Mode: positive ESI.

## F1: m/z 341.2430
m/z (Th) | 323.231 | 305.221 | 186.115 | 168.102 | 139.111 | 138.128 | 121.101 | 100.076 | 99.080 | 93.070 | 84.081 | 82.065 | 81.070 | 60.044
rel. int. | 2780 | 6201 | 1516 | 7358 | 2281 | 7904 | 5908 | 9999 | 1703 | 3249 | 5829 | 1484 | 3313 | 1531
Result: Likely formula C18H32N2O4 ([M+H]+, ion C18H33N2O4+). Estimated probability 0.75. Observed at 442 s.
Fragment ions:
  60.044 C2H6NO+
  81.070 C6H9+
  82.065 C5H8N+
  84.081 C5H10N+
  93.070 C7H9+
  99.080 C6H11O+
  100.076 C5H10NO+
  121.101 C9H13+
  138.128 C9H16N+
  139.111 C9H15O+
  168.102 C9H14NO2+
  305.221 C18H29N2O2+
  323.231 C18H31N2O3+

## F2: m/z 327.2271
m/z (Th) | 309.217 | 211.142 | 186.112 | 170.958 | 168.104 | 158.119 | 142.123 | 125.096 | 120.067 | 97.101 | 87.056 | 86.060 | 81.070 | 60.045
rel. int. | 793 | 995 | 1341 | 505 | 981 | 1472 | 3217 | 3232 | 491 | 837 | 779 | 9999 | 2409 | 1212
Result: Likely formula C17H30N2O4 ([M+H]+, ion C17H31N2O4+). Estimated probability 0.74. Observed at 445 s.
Fragment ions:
  60.045 C2H6NO+
  81.070 C6H9+
  86.060 C4H8NO+
  87.056 C3H7N2O+
  97.101 C7H13+
  125.096 C8H13O+
  142.123 C8H16NO+
  158.119 C8H16NO2+
  186.112 C9H16NO3+
  211.142 C11H19N2O2+
  309.217 C17H29N2O3+

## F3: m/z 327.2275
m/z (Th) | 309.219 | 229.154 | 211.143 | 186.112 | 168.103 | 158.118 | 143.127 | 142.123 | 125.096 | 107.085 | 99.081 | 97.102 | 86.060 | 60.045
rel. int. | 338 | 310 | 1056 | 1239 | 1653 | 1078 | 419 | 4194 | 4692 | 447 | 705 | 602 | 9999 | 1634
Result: Likely formula C17H30N2O4 ([M+H]+, ion C17H31N2O4+). Estimated probability 0.75. Observed at 450 s.
Fragment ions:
  60.045 C2H6NO+
  86.060 C4H8NO+
  97.102 C7H13+
  99.081 C6H11O+
  107.085 C8H11+
  125.096 C8H13O+
  142.123 C8H16NO+
  158.118 C8H16NO2+
  168.103 C9H14NO2+
  186.112 C9H16NO3+
  211.143 C11H19N2O2+

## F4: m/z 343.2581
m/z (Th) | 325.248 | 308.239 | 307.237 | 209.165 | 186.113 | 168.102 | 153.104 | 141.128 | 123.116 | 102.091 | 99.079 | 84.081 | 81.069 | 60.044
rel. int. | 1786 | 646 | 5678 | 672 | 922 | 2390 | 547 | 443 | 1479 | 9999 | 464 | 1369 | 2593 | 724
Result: Likely formula C18H34N2O4 ([M+H]+, ion C18H35N2O4+). Class: Carboxylic acids and derivatives. Estimated probability 0.96. Observed at 452 s.
Fragment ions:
  60.044 C2H6NO+
  81.069 C6H9+
  84.081 C5H10N+
  99.079 C6H11O+
  102.091 C5H12NO+
  123.116 C9H15+
  141.128 C9H17O+
  168.102 C9H14NO2+
  186.113 C9H16NO3+
  209.165 C12H21N2O+
  307.237 C18H31N2O2+
  325.248 C18H33N2O3+

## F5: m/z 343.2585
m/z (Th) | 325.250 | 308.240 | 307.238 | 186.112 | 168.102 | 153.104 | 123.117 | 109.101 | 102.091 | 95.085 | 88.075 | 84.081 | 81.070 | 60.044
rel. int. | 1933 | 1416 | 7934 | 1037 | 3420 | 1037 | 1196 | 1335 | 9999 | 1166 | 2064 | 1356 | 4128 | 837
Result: Likely formula C18H34N2O4 ([M+H]+, ion C18H35N2O4+). Class: Carboxylic acids and derivatives. Estimated probability 0.94. Observed at 453 s.
Fragment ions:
  60.044 C2H6NO+
  81.070 C6H9+
  84.081 C5H10N+
  88.075 C4H10NO+
  95.085 C7H11+
  102.091 C5H12NO+
  109.101 C8H13+
  123.117 C9H15+
  168.102 C9H14NO2+
  186.112 C9H16NO3+
  307.238 C18H31N2O2+
  325.250 C18H33N2O3+

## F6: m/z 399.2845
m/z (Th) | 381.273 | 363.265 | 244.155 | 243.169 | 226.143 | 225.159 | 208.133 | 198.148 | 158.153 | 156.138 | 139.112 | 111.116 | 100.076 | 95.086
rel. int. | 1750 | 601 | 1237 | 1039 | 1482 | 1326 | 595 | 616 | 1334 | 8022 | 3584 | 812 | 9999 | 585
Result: Composition C21H39N2O5+; not identified further. Estimated probability 0.97. Observed at 453 s.
Fragment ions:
  95.086 C7H11+
  100.076 C5H10NO+
  111.116 C8H15+
  139.112 C9H15O+
  156.138 C9H18NO+
  158.153 C9H20NO+
  198.148 C11H20NO2+
  208.133 C12H18NO2+
  225.159 C12H21N2O2+
  226.143 C12H20NO3+
  243.169 C12H23N2O3+
  244.155 C12H22NO4+
  363.265 C21H35N2O3+
  381.273 C21H37N2O4+

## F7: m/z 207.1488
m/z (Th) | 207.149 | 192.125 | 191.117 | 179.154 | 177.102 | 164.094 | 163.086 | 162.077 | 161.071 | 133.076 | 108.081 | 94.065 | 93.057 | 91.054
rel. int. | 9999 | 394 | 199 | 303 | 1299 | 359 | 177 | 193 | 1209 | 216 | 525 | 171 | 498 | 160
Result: Likely formula C12H18N2O ([M+H]+, ion C12H19N2O+). Estimated probability 0.94. Observed at 454 s.
Fragment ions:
  91.054 C7H7+
  94.065 C6H8N+
  108.081 C7H10N+
  133.076 C8H9N2+
  163.086 C9H11N2O+
  177.102 C10H13N2O+
  179.154 C11H19N2+
  191.117 C11H15N2O+
  207.149 precursor

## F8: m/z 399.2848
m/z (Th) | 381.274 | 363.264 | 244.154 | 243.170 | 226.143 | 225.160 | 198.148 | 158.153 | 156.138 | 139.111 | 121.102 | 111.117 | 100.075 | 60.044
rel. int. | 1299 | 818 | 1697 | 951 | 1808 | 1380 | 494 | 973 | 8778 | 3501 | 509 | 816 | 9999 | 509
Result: Composition C21H39N2O5+; not identified further. Estimated probability 0.97. Observed at 454 s.
Fragment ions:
  60.044 C2H6NO+
  100.075 C5H10NO+
  111.117 C8H15+
  121.102 C9H13+
  139.111 C9H15O+
  156.138 C9H18NO+
  158.153 C9H20NO+
  198.148 C11H20NO2+
  225.160 C12H21N2O2+
  226.143 C12H20NO3+
  243.170 C12H23N2O3+
  244.154 C12H22NO4+
  363.264 C21H35N2O3+
  381.274 C21H37N2O4+

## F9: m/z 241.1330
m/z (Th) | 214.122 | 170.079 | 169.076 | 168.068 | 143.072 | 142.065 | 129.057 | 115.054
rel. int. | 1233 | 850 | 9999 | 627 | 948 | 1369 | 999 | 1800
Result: Likely formula C15H16N2O ([M+H]+, ion C15H17N2O+). Estimated probability 0.97. Observed at 454 s.
Fragment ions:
  115.054 C9H7+
  142.065 C10H8N+
  169.076 C11H9N2+
  214.122 C14H16NO+

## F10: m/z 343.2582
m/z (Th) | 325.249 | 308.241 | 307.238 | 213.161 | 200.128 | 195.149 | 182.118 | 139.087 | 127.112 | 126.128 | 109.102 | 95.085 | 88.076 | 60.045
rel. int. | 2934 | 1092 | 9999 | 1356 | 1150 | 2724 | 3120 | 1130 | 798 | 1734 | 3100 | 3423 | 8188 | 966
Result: Ion formula probably C18H35N2O4+. Estimated probability 0.72. Observed at 454 s.
Fragment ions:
  60.045 C2H6NO+
  88.076 C4H10NO+
  95.085 C7H11+
  109.102 C8H13+
  126.128 C8H16N+
  127.112 C8H15O+
  139.087 C7H11N2O+
  182.118 C10H16NO2+
  195.149 C11H19N2O+
  200.128 C10H18NO3+
  307.238 C18H31N2O2+
  325.249 C18H33N2O3+

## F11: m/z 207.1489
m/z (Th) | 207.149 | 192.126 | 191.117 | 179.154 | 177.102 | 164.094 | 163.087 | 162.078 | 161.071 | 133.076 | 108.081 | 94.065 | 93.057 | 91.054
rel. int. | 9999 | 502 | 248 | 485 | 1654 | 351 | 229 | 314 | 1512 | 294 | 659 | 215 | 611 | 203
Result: Likely formula C12H18N2O ([M+H]+, ion C12H19N2O+). Estimated probability 0.94. Observed at 455 s.
Fragment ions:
  91.054 C7H7+
  94.065 C6H8N+
  108.081 C7H10N+
  133.076 C8H9N2+
  163.087 C9H11N2O+
  177.102 C10H13N2O+
  179.154 C11H19N2+
  191.117 C11H15N2O+
  207.149 precursor

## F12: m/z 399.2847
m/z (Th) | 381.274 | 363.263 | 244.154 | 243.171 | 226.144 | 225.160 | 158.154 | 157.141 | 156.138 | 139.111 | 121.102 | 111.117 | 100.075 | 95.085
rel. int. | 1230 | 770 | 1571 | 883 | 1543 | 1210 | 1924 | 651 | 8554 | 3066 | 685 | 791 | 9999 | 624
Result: Composition C21H39N2O5+; not identified further. Estimated probability 0.97. Observed at 455 s.
Fragment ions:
  95.085 C7H11+
  100.075 C5H10NO+
  111.117 C8H15+
  121.102 C9H13+
  139.111 C9H15O+
  156.138 C9H18NO+
  158.154 C9H20NO+
  225.160 C12H21N2O2+
  226.144 C12H20NO3+
  243.171 C12H23N2O3+
  244.154 C12H22NO4+
  363.263 C21H35N2O3+
  381.274 C21H37N2O4+

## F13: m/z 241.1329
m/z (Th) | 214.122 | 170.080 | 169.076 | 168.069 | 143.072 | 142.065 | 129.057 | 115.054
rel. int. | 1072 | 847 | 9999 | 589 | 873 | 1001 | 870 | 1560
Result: Likely formula C15H16N2O ([M+H]+, ion C15H17N2O+). Estimated probability 0.97. Observed at 455 s.
Fragment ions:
  115.054 C9H7+
  142.065 C10H8N+
  169.076 C11H9N2+
  214.122 C14H16NO+

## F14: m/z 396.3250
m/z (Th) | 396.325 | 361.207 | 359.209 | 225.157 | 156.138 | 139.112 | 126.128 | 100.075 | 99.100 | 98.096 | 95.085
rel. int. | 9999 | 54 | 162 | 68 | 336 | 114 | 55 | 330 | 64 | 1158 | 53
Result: Composition C27H42NO+; not identified further. Estimated probability 0.94. Observed at 455 s.
Candidates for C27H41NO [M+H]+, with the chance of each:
  CC1CCC(C(C)C2(C)CCC3C2=CCC2C3CC=C3C=C(O)CCC32C)NC1 (0.09)
  CC1CCC2C(C)C3CCC4C(=C3CN2C1)CC1C4CC=C2CC(O)CCC21C (in silico) (0.05)
  other (0.86)
Fragment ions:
  95.085 C7H11+
  98.096 C6H12N+
  100.075 C5H10NO+
  126.128 C8H16N+
  139.112 C9H15O+
  156.138 C9H18NO+
  396.325 precursor

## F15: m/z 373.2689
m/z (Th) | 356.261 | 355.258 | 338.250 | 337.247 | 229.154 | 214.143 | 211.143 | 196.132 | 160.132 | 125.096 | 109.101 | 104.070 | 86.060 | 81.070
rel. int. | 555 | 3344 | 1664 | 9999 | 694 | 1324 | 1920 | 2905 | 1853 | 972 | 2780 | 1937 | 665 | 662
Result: Likely formula C19H36N2O5 ([M+H]+, ion C19H37N2O5+). Class: Carboxylic acids and derivatives. Estimated probability 0.92. Observed at 456 s.
Fragment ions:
  81.070 C6H9+
  86.060 C4H8NO+
  104.070 C4H10NO2+
  109.101 C8H13+
  125.096 C8H13O+
  160.132 C8H18NO2+
  196.132 C11H18NO2+
  211.143 C11H19N2O2+
  214.143 C11H20NO3+
  229.154 C11H21N2O3+
  337.247 C19H33N2O3+
  355.258 C19H35N2O4+

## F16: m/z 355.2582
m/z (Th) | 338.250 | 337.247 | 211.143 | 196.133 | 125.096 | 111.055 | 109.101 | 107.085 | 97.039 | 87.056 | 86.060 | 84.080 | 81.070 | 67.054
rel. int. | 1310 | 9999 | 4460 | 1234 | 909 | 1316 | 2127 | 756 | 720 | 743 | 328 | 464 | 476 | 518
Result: Composition C19H35N2O4+; not identified further. Estimated probability 0.99. Observed at 456 s.
Fragment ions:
  67.054 C5H7+
  81.070 C6H9+
  84.080 C5H10N+
  87.056 C3H7N2O+
  97.039 C4H5N2O+
  107.085 C8H11+
  109.101 C8H13+
  111.055 C5H7N2O+
  125.096 C8H13O+
  196.133 C11H18NO2+
  211.143 C11H19N2O2+
  337.247 C19H33N2O3+

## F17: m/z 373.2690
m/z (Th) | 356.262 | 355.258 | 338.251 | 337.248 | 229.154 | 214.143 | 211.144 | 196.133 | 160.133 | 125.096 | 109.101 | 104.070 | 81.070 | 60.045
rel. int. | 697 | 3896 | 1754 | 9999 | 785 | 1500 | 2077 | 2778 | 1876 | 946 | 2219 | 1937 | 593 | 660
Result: Likely formula C19H36N2O5 ([M+H]+, ion C19H37N2O5+). Class: Carboxylic acids and derivatives. Estimated probability 0.92. Observed at 457 s.
Fragment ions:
  60.045 C2H6NO+
  81.070 C6H9+
  104.070 C4H10NO2+
  109.101 C8H13+
  125.096 C8H13O+
  160.133 C8H18NO2+
  196.133 C11H18NO2+
  211.144 C11H19N2O2+
  214.143 C11H20NO3+
  229.154 C11H21N2O3+
  337.248 C19H33N2O3+
  355.258 C19H35N2O4+

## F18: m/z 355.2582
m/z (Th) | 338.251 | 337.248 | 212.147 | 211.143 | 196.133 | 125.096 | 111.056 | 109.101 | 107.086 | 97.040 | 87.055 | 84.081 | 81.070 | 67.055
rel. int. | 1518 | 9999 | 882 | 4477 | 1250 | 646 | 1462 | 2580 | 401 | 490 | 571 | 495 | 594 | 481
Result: Composition C19H35N2O4+; not identified further. Estimated probability 0.99. Observed at 457 s.
Fragment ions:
  67.055 C5H7+
  81.070 C6H9+
  84.081 C5H10N+
  87.055 C3H7N2O+
  97.040 C4H5N2O+
  107.086 C8H11+
  109.101 C8H13+
  111.056 C5H7N2O+
  125.096 C8H13O+
  196.133 C11H18NO2+
  211.143 C11H19N2O2+
  337.248 C19H33N2O3+

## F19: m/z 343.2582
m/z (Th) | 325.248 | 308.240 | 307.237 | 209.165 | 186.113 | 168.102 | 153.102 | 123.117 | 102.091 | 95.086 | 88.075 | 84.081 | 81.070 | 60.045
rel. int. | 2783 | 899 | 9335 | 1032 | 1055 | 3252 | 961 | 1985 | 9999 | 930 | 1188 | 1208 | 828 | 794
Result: Likely formula C18H34N2O4 ([M+H]+, ion C18H35N2O4+). Class: Carboxylic acids and derivatives. Estimated probability 0.95. Observed at 458 s.
Fragment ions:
  60.045 C2H6NO+
  81.070 C6H9+
  84.081 C5H10N+
  88.075 C4H10NO+
  95.086 C7H11+
  102.091 C5H12NO+
  123.117 C9H15+
  153.102 C8H13N2O+
  168.102 C9H14NO2+
  186.113 C9H16NO3+
  209.165 C12H21N2O+
  307.237 C18H31N2O2+
  325.248 C18H33N2O3+

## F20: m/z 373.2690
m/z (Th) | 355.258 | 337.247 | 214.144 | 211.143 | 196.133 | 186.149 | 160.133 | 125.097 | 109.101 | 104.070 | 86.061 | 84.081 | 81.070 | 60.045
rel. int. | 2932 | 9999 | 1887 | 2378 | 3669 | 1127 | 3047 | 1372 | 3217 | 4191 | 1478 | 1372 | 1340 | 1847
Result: Likely formula C19H36N2O5 ([M+H]+, ion C19H37N2O5+). Class: Carboxylic acids and derivatives. Estimated probability 0.92. Observed at 458 s.
Fragment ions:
  60.045 C2H6NO+
  81.070 C6H9+
  84.081 C5H10N+
  86.061 C4H8NO+
  104.070 C4H10NO2+
  109.101 C8H13+
  125.097 C8H13O+
  160.133 C8H18NO2+
  186.149 C10H20NO2+
  196.133 C11H18NO2+
  211.143 C11H19N2O2+
  214.144 C11H20NO3+
  337.247 C19H33N2O3+
  355.258 C19H35N2O4+

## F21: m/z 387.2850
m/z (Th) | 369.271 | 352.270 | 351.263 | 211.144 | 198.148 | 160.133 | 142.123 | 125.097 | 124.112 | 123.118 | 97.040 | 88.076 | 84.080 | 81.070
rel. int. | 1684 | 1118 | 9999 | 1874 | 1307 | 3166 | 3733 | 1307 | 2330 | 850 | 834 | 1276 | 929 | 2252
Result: Ion formula probably C20H39N2O5+. Estimated probability 0.61. Observed at 459 s.
Fragment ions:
  81.070 C6H9+
  84.080 C5H10N+
  88.076 C4H10NO+
  97.040 C4H5N2O+
  123.118 C9H15+
  124.112 C8H14N+
  125.097 C8H13O+
  142.123 C8H16NO+
  160.133 C8H18NO2+
  198.148 C11H20NO2+
  211.144 C11H19N2O2+
  351.263 C20H35N2O3+
  369.271 C20H37N2O4+

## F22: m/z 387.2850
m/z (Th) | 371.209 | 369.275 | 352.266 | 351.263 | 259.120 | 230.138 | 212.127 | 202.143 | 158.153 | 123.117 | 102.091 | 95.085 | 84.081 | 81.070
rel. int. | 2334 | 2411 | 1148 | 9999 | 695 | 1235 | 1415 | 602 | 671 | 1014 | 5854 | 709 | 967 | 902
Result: Likely formula C20H38N2O5 ([M+H]+, ion C20H39N2O5+). Class: Carboxylic acids and derivatives. Estimated probability 0.97. Observed at 460 s.
Fragment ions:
  81.070 C6H9+
  84.081 C5H10N+
  95.085 C7H11+
  102.091 C5H12NO+
  123.117 C9H15+
  158.153 C9H20NO+
  202.143 C10H20NO3+
  212.127 C11H18NO3+
  230.138 C11H20NO4+
  351.263 C20H35N2O3+
  369.275 C20H37N2O4+

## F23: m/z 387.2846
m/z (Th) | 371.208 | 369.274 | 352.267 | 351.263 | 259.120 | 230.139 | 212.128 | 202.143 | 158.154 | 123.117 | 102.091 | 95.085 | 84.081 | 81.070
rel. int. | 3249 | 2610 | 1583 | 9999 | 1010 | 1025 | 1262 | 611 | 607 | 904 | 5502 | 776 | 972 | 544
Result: Likely formula C20H38N2O5 ([M+H]+, ion C20H39N2O5+). Class: Carboxylic acids and derivatives. Estimated probability 0.96. Observed at 461 s.
Fragment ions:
  81.070 C6H9+
  84.081 C5H10N+
  95.085 C7H11+
  102.091 C5H12NO+
  123.117 C9H15+
  158.154 C9H20NO+
  202.143 C10H20NO3+
  212.128 C11H18NO3+
  230.139 C11H20NO4+
  351.263 C20H35N2O3+
  369.274 C20H37N2O4+

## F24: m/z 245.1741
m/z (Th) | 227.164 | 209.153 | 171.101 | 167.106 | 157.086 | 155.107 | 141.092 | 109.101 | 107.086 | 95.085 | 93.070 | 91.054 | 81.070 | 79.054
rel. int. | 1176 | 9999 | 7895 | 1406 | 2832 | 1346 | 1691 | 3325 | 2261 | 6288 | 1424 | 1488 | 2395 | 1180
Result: Likely formula C13H24O4 ([M+H]+, ion C13H25O4+). Estimated probability 0.92. Observed at 461 s.
Fragment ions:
  79.054 C6H7+
  81.070 C6H9+
  91.054 C7H7+
  93.070 C7H9+
  95.085 C7H11+
  107.086 C8H11+
  109.101 C8H13+
  141.092 C8H13O2+
  155.107 C9H15O2+
  157.086 C8H13O3+
  167.106 C10H15O2+
  171.101 C9H15O3+
  209.153 C13H21O2+
  227.164 C13H23O3+

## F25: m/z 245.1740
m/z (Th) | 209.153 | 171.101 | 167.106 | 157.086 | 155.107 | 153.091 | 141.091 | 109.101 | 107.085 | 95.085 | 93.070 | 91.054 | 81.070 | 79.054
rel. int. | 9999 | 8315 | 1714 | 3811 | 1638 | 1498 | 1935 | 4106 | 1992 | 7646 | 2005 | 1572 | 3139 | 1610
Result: Likely formula C13H24O4 ([M+H]+, ion C13H25O4+). Estimated probability 0.92. Observed at 461 s.
Fragment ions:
  79.054 C6H7+
  81.070 C6H9+
  91.054 C7H7+
  93.070 C7H9+
  95.085 C7H11+
  107.085 C8H11+
  109.101 C8H13+
  141.091 C8H13O2+
  155.107 C9H15O2+
  157.086 C8H13O3+
  167.106 C10H15O2+
  171.101 C9H15O3+
  209.153 C13H21O2+

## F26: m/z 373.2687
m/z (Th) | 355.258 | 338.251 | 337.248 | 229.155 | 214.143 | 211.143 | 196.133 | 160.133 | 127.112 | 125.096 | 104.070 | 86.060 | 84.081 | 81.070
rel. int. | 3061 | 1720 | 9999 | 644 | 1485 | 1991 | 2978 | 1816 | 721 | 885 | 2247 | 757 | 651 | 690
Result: Likely formula C19H36N2O5 ([M+H]+, ion C19H37N2O5+). Class: Carboxylic acids and derivatives. Estimated probability 0.91. Observed at 462 s.
Fragment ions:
  81.070 C6H9+
  84.081 C5H10N+
  86.060 C4H8NO+
  104.070 C4H10NO2+
  125.096 C8H13O+
  127.112 C8H15O+
  160.133 C8H18NO2+
  196.133 C11H18NO2+
  211.143 C11H19N2O2+
  214.143 C11H20NO3+
  229.155 C11H21N2O3+
  337.248 C19H33N2O3+
  355.258 C19H35N2O4+

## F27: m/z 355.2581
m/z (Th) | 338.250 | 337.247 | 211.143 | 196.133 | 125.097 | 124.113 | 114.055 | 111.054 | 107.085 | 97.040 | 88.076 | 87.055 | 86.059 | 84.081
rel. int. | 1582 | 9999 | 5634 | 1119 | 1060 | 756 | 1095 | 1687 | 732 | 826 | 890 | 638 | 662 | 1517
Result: Composition C19H35N2O4+; not identified further. Estimated probability 0.99. Observed at 462 s.
Fragment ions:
  84.081 C5H10N+
  86.059 C4H8NO+
  87.055 C3H7N2O+
  88.076 C4H10NO+
  97.040 C4H5N2O+
  107.085 C8H11+
  111.054 C5H7N2O+
  114.055 C5H8NO2+
  124.113 C8H14N+
  125.097 C8H13O+
  196.133 C11H18NO2+
  211.143 C11H19N2O2+
  337.247 C19H33N2O3+

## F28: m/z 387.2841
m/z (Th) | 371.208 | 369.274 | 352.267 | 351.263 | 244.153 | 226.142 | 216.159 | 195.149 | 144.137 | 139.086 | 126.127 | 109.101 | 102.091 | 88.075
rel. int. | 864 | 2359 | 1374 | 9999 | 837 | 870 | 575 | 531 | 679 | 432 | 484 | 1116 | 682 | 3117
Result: Likely formula C20H38N2O5 ([M+H]+, ion C20H39N2O5+). Class: Carboxylic acids and derivatives. Estimated probability 0.91. Observed at 462 s.
Fragment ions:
  88.075 C4H10NO+
  102.091 C5H12NO+
  109.101 C8H13+
  126.127 C8H16N+
  139.086 C7H11N2O+
  144.137 C8H18NO+
  195.149 C11H19N2O+
  216.159 C11H22NO3+
  226.142 C12H20NO3+
  244.153 C12H22NO4+
  351.263 C20H35N2O3+
  369.274 C20H37N2O4+

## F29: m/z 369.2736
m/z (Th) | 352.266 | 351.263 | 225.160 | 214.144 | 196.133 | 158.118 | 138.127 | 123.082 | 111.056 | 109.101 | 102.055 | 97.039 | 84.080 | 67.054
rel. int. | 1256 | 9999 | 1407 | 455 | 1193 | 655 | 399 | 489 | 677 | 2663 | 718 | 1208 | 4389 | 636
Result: Composition C20H37N2O4+; not identified further. Estimated probability 0.92. Observed at 465 s.
Fragment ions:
  67.054 C5H7+
  84.080 C5H10N+
  97.039 C4H5N2O+
  102.055 C4H8NO2+
  109.101 C8H13+
  111.056 C5H7N2O+
  123.082 C8H11O+
  158.118 C8H16NO2+
  196.133 C11H18NO2+
  214.144 C11H20NO3+
  225.160 C12H21N2O2+
  351.263 C20H35N2O3+

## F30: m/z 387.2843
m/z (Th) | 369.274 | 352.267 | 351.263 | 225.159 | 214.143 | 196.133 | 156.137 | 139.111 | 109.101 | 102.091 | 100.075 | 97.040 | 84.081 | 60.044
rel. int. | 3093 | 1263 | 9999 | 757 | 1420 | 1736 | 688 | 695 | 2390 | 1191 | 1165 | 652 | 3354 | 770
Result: Likely formula C20H38N2O5 ([M+H]+, ion C20H39N2O5+). Estimated probability 0.86. Observed at 465 s.
Fragment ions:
  60.044 C2H6NO+
  84.081 C5H10N+
  97.040 C4H5N2O+
  100.075 C5H10NO+
  102.091 C5H12NO+
  109.101 C8H13+
  139.111 C9H15O+
  156.137 C9H18NO+
  196.133 C11H18NO2+
  214.143 C11H20NO3+
  225.159 C12H21N2O2+
  351.263 C20H35N2O3+
  369.274 C20H37N2O4+

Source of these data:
Species: Streptomyces coelicolor
Acquired on: ESI-qQTOF Impact II
Extract: ethyl acetate crude extract
Method: positive mode LC-MS/MS
Genotype: heterologous expression of epn/tmc cluster
Medium: A1 medium
Strain: M1146-epn/tmc
Project: Streptomyces sp. BRA-346 HeterologousExpression
